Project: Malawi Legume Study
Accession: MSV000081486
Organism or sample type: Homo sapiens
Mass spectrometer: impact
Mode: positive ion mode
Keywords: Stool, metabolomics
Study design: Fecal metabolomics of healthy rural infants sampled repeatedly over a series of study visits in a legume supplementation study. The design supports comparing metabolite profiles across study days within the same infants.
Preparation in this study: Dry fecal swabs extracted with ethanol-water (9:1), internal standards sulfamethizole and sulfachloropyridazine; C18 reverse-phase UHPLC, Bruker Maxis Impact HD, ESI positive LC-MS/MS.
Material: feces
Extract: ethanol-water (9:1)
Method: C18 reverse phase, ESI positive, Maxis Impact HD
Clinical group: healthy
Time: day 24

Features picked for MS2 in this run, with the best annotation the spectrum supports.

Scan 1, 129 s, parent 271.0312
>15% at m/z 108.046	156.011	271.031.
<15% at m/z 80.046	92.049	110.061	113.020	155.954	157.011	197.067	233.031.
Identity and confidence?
Level 2: sulfamethizole | C9H10N4O2S2 | [M+H]+ | Cc1nnc(NS(=O)(=O)c2ccc(N)cc2)s1.
Peak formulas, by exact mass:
m/z 92.049 C6H6N+
m/z 108.046 C6H6NO+
m/z 156.011 C6H6NO2S+
m/z 271.031 precursor

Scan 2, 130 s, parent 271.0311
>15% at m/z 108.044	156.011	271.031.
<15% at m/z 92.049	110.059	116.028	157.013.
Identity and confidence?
sulfamethizole, C9H10N4O2S2, [M+H]+, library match (level 2). SMILES c1cc(N)ccc1S(=O)(=O)Nc1nnc(C)s1.
Peak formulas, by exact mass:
m/z 92.049 C6H6N+
m/z 108.044 C6H6NO+
m/z 116.028 C3H6N3S+
m/z 156.011 C6H6NO2S+
m/z 271.031 precursor

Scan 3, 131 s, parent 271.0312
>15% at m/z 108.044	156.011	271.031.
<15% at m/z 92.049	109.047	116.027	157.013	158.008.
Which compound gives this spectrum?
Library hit: sulfamethizole; C9H10N4O2S2; [M+H]+; n1nc(C)sc1NS(=O)(=O)c1ccc(N)cc1. Class: Benzenoids > Benzene and substituted derivatives.
Peak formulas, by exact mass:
m/z 92.049 C6H6N+
m/z 108.044 C6H6NO+
m/z 116.027 C3H6N3S+
m/z 156.011 C6H6NO2S+
m/z 158.008 C6H8NS2+
m/z 271.031 precursor

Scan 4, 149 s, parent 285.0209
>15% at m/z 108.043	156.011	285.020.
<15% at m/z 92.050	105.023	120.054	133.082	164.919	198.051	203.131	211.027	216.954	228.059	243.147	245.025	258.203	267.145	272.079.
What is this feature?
Sulfachloropyridazine, Nc1ccc(S(=O)(=O)Nc2ccc(Cl)nn2)cc1 or a close isomer (C10H9ClN4O2S, [M+H]+). Class: Benzene and substituted derivatives.
Possible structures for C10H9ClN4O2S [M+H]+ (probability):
Sulfachloropyridazine, Nc1ccc(S(=O)(=O)Nc2ccc(Cl)nn2)cc1 (39%)
Sulfaclozine, Nc1ccc(S(=O)(=O)Nc2cncc(Cl)n2)cc1 (18%)
other (43%)
Peak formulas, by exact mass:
m/z 92.050 C6H6N+
m/z 156.011 C6H6NO2S+
m/z 285.020 precursor

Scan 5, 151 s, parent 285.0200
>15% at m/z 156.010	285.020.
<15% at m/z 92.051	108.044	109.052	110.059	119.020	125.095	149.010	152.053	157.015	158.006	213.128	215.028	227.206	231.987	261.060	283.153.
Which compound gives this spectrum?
Tentative: Sulfachloropyridazine (C10H9ClN4O2S, [M+H]+), Nc1ccc(S(=O)(=O)Nc2ccc(Cl)nn2)cc1, or a close isomer. The spectrum does not separate it from Sulfaclozine (Nc1ccc(S(=O)(=O)Nc2cncc(Cl)n2)cc1).
Peak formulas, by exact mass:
m/z 92.051 C6H6N+
m/z 108.044 C6H6NO+
m/z 285.020 precursor

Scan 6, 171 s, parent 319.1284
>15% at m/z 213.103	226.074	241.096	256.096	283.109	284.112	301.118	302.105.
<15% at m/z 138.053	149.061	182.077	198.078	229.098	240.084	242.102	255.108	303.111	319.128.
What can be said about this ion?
Ion formula C16H19N2O5+; adduct and structure open.
Peak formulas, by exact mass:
m/z 149.061 C9H9O2+
m/z 198.078 C9H12NO4+
m/z 213.103 C13H13N2O+
m/z 229.098 C13H13N2O2+ loss of C3H6O3
m/z 241.096 C14H13N2O2+ loss of C2H6O3
m/z 256.096 C15H14NO3+ loss of CH5NO2
m/z 283.109 C16H15N2O3+ loss of 2 H2O
m/z 301.118 C16H17N2O4+ loss of H2O
m/z 302.105 C16H16NO5+ loss of NH3
m/z 319.128 precursor

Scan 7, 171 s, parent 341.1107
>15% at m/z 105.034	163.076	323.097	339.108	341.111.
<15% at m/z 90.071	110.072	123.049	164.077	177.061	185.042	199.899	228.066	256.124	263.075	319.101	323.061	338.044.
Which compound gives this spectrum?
Ion C16H18N2NaO5+, likely [M+Na]+ of C16H18N2O5; structure open. Another ion of the same compound would help confirm this.
Peak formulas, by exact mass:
m/z 105.034 C7H5O+
m/z 163.076 C10H11O2+
m/z 185.042 C6H10NaO5+
m/z 228.066 C13H10NO3+

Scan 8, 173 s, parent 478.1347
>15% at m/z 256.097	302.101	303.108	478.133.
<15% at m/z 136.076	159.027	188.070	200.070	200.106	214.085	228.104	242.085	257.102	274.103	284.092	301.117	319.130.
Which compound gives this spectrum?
Ion formula C22H24NO11+; adduct and structure open.
Peak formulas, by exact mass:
m/z 256.097 C15H14NO3+
m/z 284.092 C16H14NO4+
m/z 302.101 C16H16NO5+
m/z 478.133 precursor

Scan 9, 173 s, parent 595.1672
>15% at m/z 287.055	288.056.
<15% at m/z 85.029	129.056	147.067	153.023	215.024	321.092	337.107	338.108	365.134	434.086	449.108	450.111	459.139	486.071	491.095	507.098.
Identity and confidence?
Ion formula C27H31O15+; adduct and structure open. Class: Flavonoids.
Peak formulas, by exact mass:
m/z 85.029 C4H5O2+
m/z 287.055 C15H11O6+
m/z 449.108 C21H21O11+
m/z 491.095 C26H19O10+

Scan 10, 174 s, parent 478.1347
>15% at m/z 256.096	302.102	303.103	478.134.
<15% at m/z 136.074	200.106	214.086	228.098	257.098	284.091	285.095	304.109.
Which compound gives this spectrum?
Ion formula C22H24NO11+; adduct and structure open.
Peak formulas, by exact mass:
m/z 256.096 C15H14NO3+
m/z 284.091 C16H14NO4+
m/z 302.102 C16H16NO5+
m/z 478.134 precursor

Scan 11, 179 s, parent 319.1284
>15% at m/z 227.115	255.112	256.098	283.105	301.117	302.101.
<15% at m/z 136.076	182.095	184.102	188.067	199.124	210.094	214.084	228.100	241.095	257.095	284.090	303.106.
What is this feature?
Ion formula C16H19N2O5+; adduct and structure open.
Possible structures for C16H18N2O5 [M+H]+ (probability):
C=CC1=C(C)C(=O)NC1(O)C=C1NC(=O)C(CCC(=O)O)=C1C (18%)
C=CC1=C(C)C(O)(C=C2NC(=O)C(CCC(=O)O)=C2C)NC1=O (7%)
C=CC1=C(C)C(=O)NC1=CC1(O)NC(=O)C(CCC(=O)O)=C1C (6%)
C=CC1=C(C)C(=CC2(O)NC(=O)C(CCC(=O)O)=C2C)NC1=O (4%)
other (65%)
Peak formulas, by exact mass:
m/z 136.076 C8H10NO+
m/z 199.124 C13H15N2+
m/z 228.100 C14H14NO2+ loss of C2H5NO3
m/z 255.112 C15H15N2O2+ loss of CH2O2 + H2O
m/z 256.098 C15H14NO3+ loss of CH5NO2
m/z 284.090 C16H14NO4+ loss of H2O + NH3
m/z 301.117 C16H17N2O4+ loss of H2O
m/z 302.101 C16H16NO5+ loss of NH3

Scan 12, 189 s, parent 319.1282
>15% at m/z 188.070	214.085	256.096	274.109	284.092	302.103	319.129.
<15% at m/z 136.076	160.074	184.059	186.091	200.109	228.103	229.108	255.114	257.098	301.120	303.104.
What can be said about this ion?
Ion formula C16H19N2O5+; adduct and structure open.
Peak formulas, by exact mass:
m/z 136.076 C8H10NO+
m/z 186.091 C12H12NO+
m/z 188.070 C11H10NO2+
m/z 214.085 C13H12NO2+
m/z 228.103 C14H14NO2+ loss of C2H5NO3
m/z 255.114 C15H15N2O2+ loss of CH2O2 + H2O
m/z 256.096 C15H14NO3+ loss of CH5NO2
m/z 274.109 C15H16NO4+ loss of CH3NO
m/z 284.092 C16H14NO4+ loss of H2O + NH3
m/z 301.120 C16H17N2O4+ loss of H2O
m/z 302.103 C16H16NO5+ loss of NH3
m/z 319.129 precursor
